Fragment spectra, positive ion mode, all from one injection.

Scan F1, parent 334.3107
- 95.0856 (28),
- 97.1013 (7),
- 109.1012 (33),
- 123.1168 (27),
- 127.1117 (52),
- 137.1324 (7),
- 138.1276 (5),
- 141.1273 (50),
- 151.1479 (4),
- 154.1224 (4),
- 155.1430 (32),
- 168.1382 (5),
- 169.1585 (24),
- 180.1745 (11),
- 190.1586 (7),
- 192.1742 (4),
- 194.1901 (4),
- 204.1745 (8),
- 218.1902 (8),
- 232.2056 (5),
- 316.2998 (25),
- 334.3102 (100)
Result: Ion formula C22H40NO+; adduct and structure open. (p = 0.98). tR 26.5 min.
Peaks:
  95.0856: C7H11+
  97.1013: C7H13+
  109.1012: C8H13+
  123.1168: C9H15+
  127.1117: C8H15O+
  137.1324: C10H17+
  138.1276: C9H16N+
  141.1273: C9H17O+
  151.1479: C11H19+
  154.1224: C9H16NO+
  155.1430: C10H19O+
  168.1382: C10H18NO+
  169.1585: C11H21O+
  180.1745: C12H22N+
  190.1586: C13H20N+
  192.1742: C13H22N+
  194.1901: C13H24N+
  204.1745: C14H22N+
  218.1902: C15H24N+
  232.2056: C16H26N+
  316.2998: C22H38N+ (H2O lost)
  334.3102: precursor

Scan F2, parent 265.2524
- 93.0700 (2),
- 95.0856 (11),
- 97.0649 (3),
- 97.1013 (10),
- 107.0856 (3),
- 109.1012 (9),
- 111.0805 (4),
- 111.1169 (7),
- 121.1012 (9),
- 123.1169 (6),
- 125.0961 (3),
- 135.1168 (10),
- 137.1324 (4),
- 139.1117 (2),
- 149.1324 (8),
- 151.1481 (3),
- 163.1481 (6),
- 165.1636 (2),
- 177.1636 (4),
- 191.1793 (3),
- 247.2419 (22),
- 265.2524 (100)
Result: Ion formula C18H33O+; adduct and structure open. Likely class: Fatty Acyls. (p = 1.00). tR 24.5 min.
Peaks:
  93.0700: C7H9+
  95.0856: C7H11+
  97.0649: C6H9O+
  97.1013: C7H13+
  107.0856: C8H11+
  109.1012: C8H13+
  111.0805: C7H11O+
  111.1169: C8H15+
  121.1012: C9H13+
  123.1169: C9H15+
  125.0961: C8H13O+
  135.1168: C10H15+
  137.1324: C10H17+
  139.1117: C9H15O+
  149.1324: C11H17+
  151.1481: C11H19+
  163.1481: C12H19+
  165.1636: C12H21+
  177.1636: C13H21+ (C5H12O lost)
  191.1793: C14H23+ (C4H10O lost)
  247.2419: C18H31+ (H2O lost)
  265.2524: precursor

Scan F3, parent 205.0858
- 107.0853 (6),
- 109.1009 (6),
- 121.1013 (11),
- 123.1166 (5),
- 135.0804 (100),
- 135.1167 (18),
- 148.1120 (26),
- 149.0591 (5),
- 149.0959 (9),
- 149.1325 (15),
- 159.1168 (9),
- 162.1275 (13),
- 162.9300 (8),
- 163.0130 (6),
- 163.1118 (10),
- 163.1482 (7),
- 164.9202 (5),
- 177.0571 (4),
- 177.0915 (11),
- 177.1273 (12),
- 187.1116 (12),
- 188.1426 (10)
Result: Ion formula C12H13O3+; adduct and structure open. (p = 0.94). tR 28.2 min.
Peaks:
  107.0853: C8H11+ (C4H2O3 lost)
  121.1013: C9H13+ (C3O3 lost)
  135.0804: C9H11O+ (C3H2O2 lost)
  149.0591: C9H9O2+ (C3H4O lost)
  149.0959: C10H13O+ (C2O2 lost)
  177.0915: C11H13O2+ (CO lost)

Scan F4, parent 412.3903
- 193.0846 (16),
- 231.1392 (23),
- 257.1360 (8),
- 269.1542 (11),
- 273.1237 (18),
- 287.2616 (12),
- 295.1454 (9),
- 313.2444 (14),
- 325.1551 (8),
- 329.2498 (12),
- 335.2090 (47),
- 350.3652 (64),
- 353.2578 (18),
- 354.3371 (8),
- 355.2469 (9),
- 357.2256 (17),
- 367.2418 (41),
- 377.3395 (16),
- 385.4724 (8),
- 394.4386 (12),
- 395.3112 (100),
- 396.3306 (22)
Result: Unassigned. tR 25.2 min.

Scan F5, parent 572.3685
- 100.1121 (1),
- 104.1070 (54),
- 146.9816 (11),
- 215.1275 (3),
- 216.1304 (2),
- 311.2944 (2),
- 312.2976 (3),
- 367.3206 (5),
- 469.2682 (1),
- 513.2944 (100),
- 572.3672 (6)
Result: Likely formula C28H56NO7P ([M+Na]+, ion C28H56NNaO7P+). Likely class: Glycerophospholipids. (p = 0.95). tR 25.3 min.
Peaks:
  104.1070: C5H14NO+
  146.9816: C2H5NaO4P+
  513.2944: C25H47NaO7P+ (C3H9N lost)
  572.3672: precursor

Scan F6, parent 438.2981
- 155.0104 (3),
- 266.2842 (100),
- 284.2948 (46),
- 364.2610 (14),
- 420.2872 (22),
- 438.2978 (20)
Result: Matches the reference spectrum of LPE O-16:1: C21H44NO6P, ion [M+H]+. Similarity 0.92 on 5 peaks. tR 22.4 min.
Peaks:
  155.0104: C3H8O5P+
  266.2842: C18H36N+
  284.2948: C18H38NO+
  364.2610: C18H39NO4P+ (C3H6O2 lost)
  420.2872: C21H43NO5P+ (H2O lost)
  438.2978: precursor

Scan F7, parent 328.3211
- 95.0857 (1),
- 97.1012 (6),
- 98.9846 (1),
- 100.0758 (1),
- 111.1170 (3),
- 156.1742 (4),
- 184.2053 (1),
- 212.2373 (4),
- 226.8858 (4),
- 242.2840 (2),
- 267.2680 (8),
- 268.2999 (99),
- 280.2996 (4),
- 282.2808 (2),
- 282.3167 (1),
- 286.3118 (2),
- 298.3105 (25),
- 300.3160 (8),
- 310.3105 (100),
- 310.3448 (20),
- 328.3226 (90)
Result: Likely formula C20H41NO2 ([M+H]+, ion C20H42NO2+). (p = 0.85). tR 28.7 min.
Peaks:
  97.1012: C7H13+
  267.2680: C18H35O+ (C2H7NO lost)
  268.2999: C18H38N+ (C2H4O2 lost)
  298.3105: C19H40NO+ (CH2O lost)
  310.3105: C20H40NO+ (H2O lost)
  328.3226: precursor
Chance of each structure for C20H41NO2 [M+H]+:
  N-[(2S,3R)-3-hydroxyoctadecan-2-yl]acetamide, CCCCCCCCCCCCCCCC(O)C(C)NC(C)=O: 0.10
  N-(18-hydroxyoctadecyl)acetamide, CC(=O)NCCCCCCCCCCCCCCCCCCO: 0.07
  NAE 18:0, CCCCCCCCCCCCCCCCCC(=O)NCCO: 0.04
  other: 0.79

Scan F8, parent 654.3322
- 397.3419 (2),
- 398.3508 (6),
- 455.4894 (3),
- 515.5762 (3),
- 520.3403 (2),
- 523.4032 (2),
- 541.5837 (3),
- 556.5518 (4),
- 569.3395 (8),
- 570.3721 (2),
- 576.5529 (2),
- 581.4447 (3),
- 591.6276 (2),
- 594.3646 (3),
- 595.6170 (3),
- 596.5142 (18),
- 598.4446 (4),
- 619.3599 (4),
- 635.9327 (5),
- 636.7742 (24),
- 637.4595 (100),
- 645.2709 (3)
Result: Unassigned. tR 27.2 min.

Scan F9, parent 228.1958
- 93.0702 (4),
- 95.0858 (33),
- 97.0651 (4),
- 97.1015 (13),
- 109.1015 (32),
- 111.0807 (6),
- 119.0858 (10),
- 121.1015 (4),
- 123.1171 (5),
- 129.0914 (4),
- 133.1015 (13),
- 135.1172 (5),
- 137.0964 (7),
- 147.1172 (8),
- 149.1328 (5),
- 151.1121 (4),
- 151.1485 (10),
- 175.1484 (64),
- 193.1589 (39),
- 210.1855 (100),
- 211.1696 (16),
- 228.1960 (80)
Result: Ion formula C13H26NO2+; adduct and structure open. (p = 1.00). tR 27.7 min.
Peaks:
  95.0858: C7H11+
  97.1015: C7H13+
  109.1015: C8H13+
  111.0807: C7H11O+
  119.0858: C9H11+
  121.1015: C9H13+
  123.1171: C9H15+
  133.1015: C10H13+ (C3H13NO2 lost)
  135.1172: C10H15+ (C3H11NO2 lost)
  147.1172: C11H15+ (C2H11NO2 lost)
  149.1328: C11H17+ (C2H9NO2 lost)
  151.1121: C10H15O+ (C3H11NO lost)
  151.1485: C11H19+ (C2H7NO2 lost)
  175.1484: C13H19+ (2 H2O + NH3 lost)
  193.1589: C13H21O+ (H2O + NH3 lost)
  210.1855: C13H24NO+ (H2O lost)
  211.1696: C13H23O2+ (NH3 lost)
  228.1960: precursor

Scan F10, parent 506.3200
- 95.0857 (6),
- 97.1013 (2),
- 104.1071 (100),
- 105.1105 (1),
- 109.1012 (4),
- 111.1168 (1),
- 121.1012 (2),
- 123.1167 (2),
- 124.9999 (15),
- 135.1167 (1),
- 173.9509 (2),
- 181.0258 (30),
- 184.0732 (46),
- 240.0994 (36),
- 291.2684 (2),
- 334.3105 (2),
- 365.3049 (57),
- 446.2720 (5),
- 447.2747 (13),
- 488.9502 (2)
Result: Ion formula C25H49NO7P+; adduct and structure open. Likely class: Glycerophospholipids. (p = 1.00). tR 22.2 min.
Peaks:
  95.0857: C7H11+
  104.1071: C5H14NO+
  124.9999: C2H6O4P+
  181.0258: C5H10O5P+
  184.0732: C5H15NO4P+
  240.0994: C8H19NO5P+
  365.3049: C23H41O3+

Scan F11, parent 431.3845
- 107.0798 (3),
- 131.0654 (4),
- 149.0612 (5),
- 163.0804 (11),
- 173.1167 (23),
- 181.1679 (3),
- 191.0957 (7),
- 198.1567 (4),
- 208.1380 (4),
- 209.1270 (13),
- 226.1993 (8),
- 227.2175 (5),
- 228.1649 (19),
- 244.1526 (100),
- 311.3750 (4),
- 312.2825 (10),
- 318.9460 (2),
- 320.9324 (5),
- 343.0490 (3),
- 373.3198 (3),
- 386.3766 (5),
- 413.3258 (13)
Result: No annotation. tR 27.9 min.

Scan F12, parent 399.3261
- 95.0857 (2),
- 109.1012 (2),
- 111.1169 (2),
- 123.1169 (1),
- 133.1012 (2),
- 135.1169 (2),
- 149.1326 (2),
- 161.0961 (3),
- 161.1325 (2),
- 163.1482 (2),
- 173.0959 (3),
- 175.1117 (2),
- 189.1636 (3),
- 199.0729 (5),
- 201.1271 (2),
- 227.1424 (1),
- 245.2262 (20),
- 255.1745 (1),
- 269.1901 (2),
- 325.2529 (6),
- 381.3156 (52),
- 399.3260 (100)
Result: Ion formula C27H43O2+; adduct and structure open. Likely class: Steroids and steroid derivatives. (p = 1.00). tR 22.1 min.
Peaks:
  109.1012: C8H13+
  135.1169: C10H15+
  149.1326: C11H17+
  161.0961: C11H13O+
  173.0959: C12H13O+
  189.1636: C14H21+
  245.2262: C18H29+
  325.2529: C23H33O+ (C4H10O lost)
  381.3156: C27H41O+ (H2O lost)
  399.3260: precursor
Chance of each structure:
  CC(CCCC(C)(C)O)C1CCC2C3CC=C4CC(=O)C=CC4(C)C3CCC12C as [M+H]+: 0.29
  CC(C)C(O)CCC(C)C1CCC2C3C=CC4=CC(=O)CCC4(C)C3CCC12C as [M+H]+: 0.11
  9,10-seco-5,7,10(19),22-cholestatetraene-1,3-diol, C=C1C(=CC=C2CCCC3(C)C2CCC3C(C)C=CCC(C)C)CC(O)CC1O as [M+H]+: 0.06
  C=C(C)CCCC(C)C1CCC2C3C(O)CC4=CC(=O)CCC4(C)C3CCC12C as [M+H]+: 0.03
  7alpha,24-dihydroxycholest-4-en-3-one, CC(C)C(O)CCC(C)C1CCC2C3C(O)CC4=CC(=O)CCC4(C)C3CCC12C as [M+H-H2O]+: 0.03
  other: 0.48

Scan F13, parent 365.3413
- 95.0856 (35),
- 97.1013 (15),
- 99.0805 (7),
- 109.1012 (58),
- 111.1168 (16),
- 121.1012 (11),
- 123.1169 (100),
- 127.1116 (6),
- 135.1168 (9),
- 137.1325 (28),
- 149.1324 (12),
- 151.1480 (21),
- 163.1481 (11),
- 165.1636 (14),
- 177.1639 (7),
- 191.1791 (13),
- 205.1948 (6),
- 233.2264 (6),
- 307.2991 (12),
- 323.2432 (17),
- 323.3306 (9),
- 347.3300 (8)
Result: Likely formula C24H44O2 ([M+H]+, ion C24H45O2+). (p = 0.81). tR 27.4 min.
Peaks:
  95.0856: C7H11+
  97.1013: C7H13+
  99.0805: C6H11O+
  109.1012: C8H13+
  111.1168: C8H15+
  121.1012: C9H13+
  123.1169: C9H15+
  127.1116: C8H15O+
  135.1168: C10H15+
  137.1325: C10H17+
  149.1324: C11H17+
  151.1480: C11H19+
  163.1481: C12H19+
  165.1636: C12H21+
  177.1639: C13H21+
  191.1791: C14H23+
  205.1948: C15H25+
  233.2264: C17H29+
  307.2991: C21H39O+ (C3H6O lost)
  323.3306: C22H43O+ (C2H2O lost)
  347.3300: C24H43O+ (H2O lost)

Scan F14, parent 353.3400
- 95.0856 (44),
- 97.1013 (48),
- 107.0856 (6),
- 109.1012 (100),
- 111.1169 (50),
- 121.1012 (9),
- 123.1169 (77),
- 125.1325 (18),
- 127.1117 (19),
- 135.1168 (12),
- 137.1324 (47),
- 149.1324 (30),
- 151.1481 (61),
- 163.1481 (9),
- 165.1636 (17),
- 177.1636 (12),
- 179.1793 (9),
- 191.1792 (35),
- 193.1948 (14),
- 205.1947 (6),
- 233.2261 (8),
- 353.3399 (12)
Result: Likely formula C23H44O2 ([M+H]+, ion C23H45O2+). (p = 0.93). tR 24.7 min.
Peaks:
  95.0856: C7H11+
  97.1013: C7H13+
  107.0856: C8H11+
  109.1012: C8H13+
  111.1169: C8H15+
  121.1012: C9H13+
  123.1169: C9H15+
  125.1325: C9H17+
  127.1117: C8H15O+
  135.1168: C10H15+
  137.1324: C10H17+
  149.1324: C11H17+
  151.1481: C11H19+
  163.1481: C12H19+
  165.1636: C12H21+
  177.1636: C13H21+
  179.1793: C13H23+
  191.1792: C14H23+
  193.1948: C14H25+
  353.3399: precursor

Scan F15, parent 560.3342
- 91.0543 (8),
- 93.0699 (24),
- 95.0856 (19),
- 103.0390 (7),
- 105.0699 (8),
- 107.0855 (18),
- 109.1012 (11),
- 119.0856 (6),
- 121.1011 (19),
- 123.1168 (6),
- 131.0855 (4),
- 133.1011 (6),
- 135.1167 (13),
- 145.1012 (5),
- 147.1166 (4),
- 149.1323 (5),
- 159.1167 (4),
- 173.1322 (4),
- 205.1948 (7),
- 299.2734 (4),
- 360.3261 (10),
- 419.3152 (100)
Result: Ion formula C28H51NO8P+; adduct and structure open. Likely class: Glycerophospholipids. (p = 1.00). tR 24.9 min.
Peaks:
  91.0543: C7H7+
  93.0699: C7H9+
  95.0856: C7H11+
  103.0390: C4H7O3+
  105.0699: C8H9+
  107.0855: C8H11+
  109.1012: C8H13+
  119.0856: C9H11+
  121.1011: C9H13+
  123.1168: C9H15+
  131.0855: C10H11+
  133.1011: C10H13+
  135.1167: C10H15+
  145.1012: C11H13+
  147.1166: C11H15+
  149.1323: C11H17+
  205.1948: C15H25+
  360.3261: C24H42NO+
  419.3152: C26H43O4+

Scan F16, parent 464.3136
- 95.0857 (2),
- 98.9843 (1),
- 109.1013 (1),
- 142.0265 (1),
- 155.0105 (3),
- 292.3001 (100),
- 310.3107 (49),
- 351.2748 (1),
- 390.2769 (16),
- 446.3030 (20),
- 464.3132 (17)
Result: [M+H]+ of LPE O-18:2, C23H46NO6P. (p = 0.95). tR 23.2 min.
Peaks:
  292.3001: C20H38N+
  310.3107: C20H40NO+
  390.2769: C20H41NO4P+ (C3H6O2 lost)
  446.3030: C23H45NO5P+ (H2O lost)
  464.3132: precursor

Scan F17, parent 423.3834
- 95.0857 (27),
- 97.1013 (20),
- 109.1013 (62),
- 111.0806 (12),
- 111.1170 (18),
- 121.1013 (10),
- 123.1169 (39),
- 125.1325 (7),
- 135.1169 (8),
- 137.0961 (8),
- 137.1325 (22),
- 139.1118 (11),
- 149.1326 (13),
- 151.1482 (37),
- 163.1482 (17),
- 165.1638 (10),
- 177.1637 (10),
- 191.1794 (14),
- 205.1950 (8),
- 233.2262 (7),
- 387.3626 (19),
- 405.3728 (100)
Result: Ion formula C27H51O3+; adduct and structure open. (p = 0.93). tR 26.3 min.
Peaks:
  95.0857: C7H11+
  97.1013: C7H13+
  109.1013: C8H13+
  111.0806: C7H11O+
  111.1170: C8H15+
  121.1013: C9H13+
  123.1169: C9H15+
  125.1325: C9H17+
  135.1169: C10H15+
  137.0961: C9H13O+
  137.1325: C10H17+
  139.1118: C9H15O+
  149.1326: C11H17+
  151.1482: C11H19+
  163.1482: C12H19+
  165.1638: C12H21+
  177.1637: C13H21+
  191.1794: C14H23+
  205.1950: C15H25+
  233.2262: C17H29+
  387.3626: C27H47O+ (2 H2O lost)
  405.3728: C27H49O2+ (H2O lost)

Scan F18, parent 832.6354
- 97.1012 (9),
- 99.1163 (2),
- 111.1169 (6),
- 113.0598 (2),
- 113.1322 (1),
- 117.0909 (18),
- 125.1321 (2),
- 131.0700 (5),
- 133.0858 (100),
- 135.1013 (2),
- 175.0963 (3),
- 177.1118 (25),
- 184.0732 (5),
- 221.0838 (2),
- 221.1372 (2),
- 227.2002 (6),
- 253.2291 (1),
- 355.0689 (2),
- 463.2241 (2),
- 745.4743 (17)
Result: Likely formula C42H86O14 ([M+NH4]+, ion C42H90NO14+). Likely class: Organooxygen compounds. (p = 0.92). tR 26.6 min.
Peaks:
  97.1012: C7H13+
  111.1169: C8H15+
  117.0909: C6H13O2+
  131.0700: C6H11O3+
  133.0858: C6H13O3+
  177.1118: C8H17O4+
  227.2002: C14H27O2+
Chance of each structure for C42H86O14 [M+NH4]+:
  CCCCCCCCCCCCCCCCOCCOCCOCCOCCOCCOCCOCCOCCOCCOCCOCCOCCOCCO: 0.55
  other: 0.45

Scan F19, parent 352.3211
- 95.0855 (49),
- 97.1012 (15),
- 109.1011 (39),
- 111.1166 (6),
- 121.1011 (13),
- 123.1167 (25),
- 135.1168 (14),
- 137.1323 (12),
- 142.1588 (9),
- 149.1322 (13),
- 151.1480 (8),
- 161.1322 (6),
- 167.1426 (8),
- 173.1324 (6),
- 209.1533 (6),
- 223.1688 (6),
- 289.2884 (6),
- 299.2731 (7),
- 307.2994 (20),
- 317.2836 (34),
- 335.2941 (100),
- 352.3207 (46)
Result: Ion formula C22H42NO2+; adduct and structure open. (p = 0.99). tR 22.9 min.
Peaks:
  95.0855: C7H11+
  97.1012: C7H13+
  109.1011: C8H13+
  111.1166: C8H15+
  121.1011: C9H13+
  123.1167: C9H15+
  135.1168: C10H15+
  137.1323: C10H17+
  142.1588: C9H20N+
  149.1322: C11H17+
  151.1480: C11H19+
  161.1322: C12H17+
  167.1426: C11H19O+
  173.1324: C13H17+
  209.1533: C13H21O2+
  223.1688: C14H23O2+
  289.2884: C21H37+ (CH5NO2 lost)
  299.2731: C22H35+ (2 H2O + NH3 lost)
  307.2994: C21H39O+ (CH3NO lost)
  317.2836: C22H37O+ (H2O + NH3 lost)
  335.2941: C22H39O2+ (NH3 lost)
  352.3207: precursor

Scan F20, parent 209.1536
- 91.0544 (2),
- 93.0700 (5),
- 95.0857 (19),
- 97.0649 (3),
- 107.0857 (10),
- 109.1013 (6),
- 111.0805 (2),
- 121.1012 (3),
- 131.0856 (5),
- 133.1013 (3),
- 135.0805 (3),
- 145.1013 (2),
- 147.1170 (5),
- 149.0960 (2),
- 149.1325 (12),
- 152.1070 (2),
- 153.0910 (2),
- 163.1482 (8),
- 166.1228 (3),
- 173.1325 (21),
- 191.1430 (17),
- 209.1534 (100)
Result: Ion formula C13H21O2+; adduct and structure open. (p = 1.00). tR 27.8 min.
Peaks:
  91.0544: C7H7+
  93.0700: C7H9+
  95.0857: C7H11+
  97.0649: C6H9O+
  107.0857: C8H11+
  109.1013: C8H13+
  111.0805: C7H11O+ (C6H10O lost)
  121.1012: C9H13+ (C4H8O2 lost)
  131.0856: C10H11+ (C3H10O2 lost)
  133.1013: C10H13+ (C3H8O2 lost)
  135.0805: C9H11O+ (C4H10O lost)
  145.1013: C11H13+ (C2H8O2 lost)
  147.1170: C11H15+ (C2H6O2 lost)
  149.0960: C10H13O+ (C3H8O lost)
  149.1325: C11H17+ (C2H4O2 lost)
  153.0910: C9H13O2+ (C4H8 lost)
  163.1482: C12H19+ (CH2O2 lost)
  173.1325: C13H17+ (2 H2O lost)
  191.1430: C13H19O+ (H2O lost)
  209.1534: precursor

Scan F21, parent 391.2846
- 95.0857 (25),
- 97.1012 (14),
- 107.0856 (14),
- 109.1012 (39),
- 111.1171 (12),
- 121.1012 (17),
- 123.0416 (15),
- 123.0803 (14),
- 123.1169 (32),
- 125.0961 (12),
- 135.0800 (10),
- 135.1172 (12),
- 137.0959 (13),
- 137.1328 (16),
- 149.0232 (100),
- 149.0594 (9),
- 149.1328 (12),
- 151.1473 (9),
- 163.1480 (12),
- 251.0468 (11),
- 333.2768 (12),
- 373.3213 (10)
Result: Likely formula C24H38O4 ([M+H]+, ion C24H39O4+). (p = 0.91). tR 27.1 min.
Peaks:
  95.0857: C7H11+
  97.1012: C7H13+
  107.0856: C8H11+
  109.1012: C8H13+
  111.1171: C8H15+
  121.1012: C9H13+
  123.0803: C8H11O+
  123.1169: C9H15+
  125.0961: C8H13O+
  135.0800: C9H11O+
  135.1172: C10H15+
  137.0959: C9H13O+
  137.1328: C10H17+
  149.0232: C8H5O3+
  149.0594: C9H9O2+
  149.1328: C11H17+
  151.1473: C11H19+
  163.1480: C12H19+
  333.2768: C22H37O2+ (C2H2O2 lost)

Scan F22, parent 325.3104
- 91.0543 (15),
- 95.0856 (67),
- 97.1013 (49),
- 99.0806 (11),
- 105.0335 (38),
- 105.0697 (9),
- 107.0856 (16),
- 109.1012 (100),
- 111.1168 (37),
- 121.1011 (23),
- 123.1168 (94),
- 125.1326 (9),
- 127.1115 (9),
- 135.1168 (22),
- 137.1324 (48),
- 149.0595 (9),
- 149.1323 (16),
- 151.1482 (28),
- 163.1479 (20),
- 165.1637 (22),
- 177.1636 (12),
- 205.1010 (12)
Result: Likely formula C21H40O2 ([M+H]+, ion C21H41O2+). (p = 0.89). tR 23.0 min.
Peaks:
  91.0543: C7H7+
  95.0856: C7H11+
  97.1013: C7H13+
  99.0806: C6H11O+
  105.0697: C8H9+
  107.0856: C8H11+
  109.1012: C8H13+
  111.1168: C8H15+
  121.1011: C9H13+
  123.1168: C9H15+
  125.1326: C9H17+
  127.1115: C8H15O+
  135.1168: C10H15+
  137.1324: C10H17+
  149.1323: C11H17+
  151.1482: C11H19+
  163.1479: C12H19+
  165.1637: C12H21+
  177.1636: C13H21+

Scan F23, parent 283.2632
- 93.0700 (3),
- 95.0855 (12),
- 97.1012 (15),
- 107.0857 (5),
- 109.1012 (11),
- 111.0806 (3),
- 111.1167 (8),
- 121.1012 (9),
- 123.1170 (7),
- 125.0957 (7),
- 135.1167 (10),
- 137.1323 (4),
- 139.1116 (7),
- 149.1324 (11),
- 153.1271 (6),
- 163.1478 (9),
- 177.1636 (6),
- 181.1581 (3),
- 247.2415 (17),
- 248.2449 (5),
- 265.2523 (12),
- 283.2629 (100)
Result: Likely formula C18H34O2 ([M+H]+, ion C18H35O2+). (p = 0.74). tR 27.8 min.
Peaks:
  93.0700: C7H9+
  95.0855: C7H11+
  97.1012: C7H13+
  107.0857: C8H11+
  109.1012: C8H13+
  111.0806: C7H11O+
  111.1167: C8H15+
  121.1012: C9H13+
  123.1170: C9H15+
  125.0957: C8H13O+
  135.1167: C10H15+
  137.1323: C10H17+
  139.1116: C9H15O+
  149.1324: C11H17+
  153.1271: C10H17O+
  181.1581: C12H21O+
  247.2415: C18H31+ (2 H2O lost)
  265.2523: C18H33O+ (H2O lost)
  283.2629: precursor

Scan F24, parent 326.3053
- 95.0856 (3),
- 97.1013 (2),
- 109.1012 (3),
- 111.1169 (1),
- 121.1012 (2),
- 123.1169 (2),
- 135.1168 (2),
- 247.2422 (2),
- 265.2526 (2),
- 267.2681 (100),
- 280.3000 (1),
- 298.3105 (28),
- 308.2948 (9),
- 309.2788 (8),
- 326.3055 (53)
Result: Likely formula C20H39NO2 ([M+H]+, ion C20H40NO2+). (p = 0.74). tR 25.1 min.
Peaks:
  267.2681: C18H35O+ (C2H5NO lost)
  298.3105: C19H40NO+ (CO lost)
  308.2948: C20H38NO+ (H2O lost)
  309.2788: C20H37O2+ (NH3 lost)
  326.3055: precursor
Chance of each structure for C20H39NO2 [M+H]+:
  N-(2-oxoethyl)octadecanamide, CCCCCCCCCCCCCCCCCC(=O)NCC=O: 0.26
  other: 0.74

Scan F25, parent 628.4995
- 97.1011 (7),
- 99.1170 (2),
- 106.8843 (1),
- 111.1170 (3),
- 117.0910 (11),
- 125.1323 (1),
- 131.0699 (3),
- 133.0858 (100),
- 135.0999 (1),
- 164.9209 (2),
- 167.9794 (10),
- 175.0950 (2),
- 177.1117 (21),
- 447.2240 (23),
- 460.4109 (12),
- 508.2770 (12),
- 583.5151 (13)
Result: Likely formula C32H66O10 ([M+NH4]+, ion C32H70NO10+). Likely class: Organooxygen compounds. (p = 0.96). tR 23.4 min.
Peaks:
  97.1011: C7H13+
  117.0910: C6H13O2+
  133.0858: C6H13O3+
  177.1117: C8H17O4+
Chance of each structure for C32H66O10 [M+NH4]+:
  CCCCCCCCCCCCCCOCCOCCOCCOCCOCCOCCOCCOCCOCCO: 0.50
  other: 0.50

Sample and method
Sample origin: Homo sapiens
MS platform: LTQ Orbitrap Velos
Preparation in this study: MPLEx chloroform/methanol extraction; lipid (organic) phase analysed by LC-MS/MS on LTQ Orbitrap Velos, positive mode, HSS T3 column.
Extract: MPLEx chloroform/methanol, organic phase
Material: primary human airway epithelial cells
Method: lipidomics, positive mode, LTQ Orbitrap Velos, HSS T3 column
Treatment: mock infection
Time: 36 h
Title: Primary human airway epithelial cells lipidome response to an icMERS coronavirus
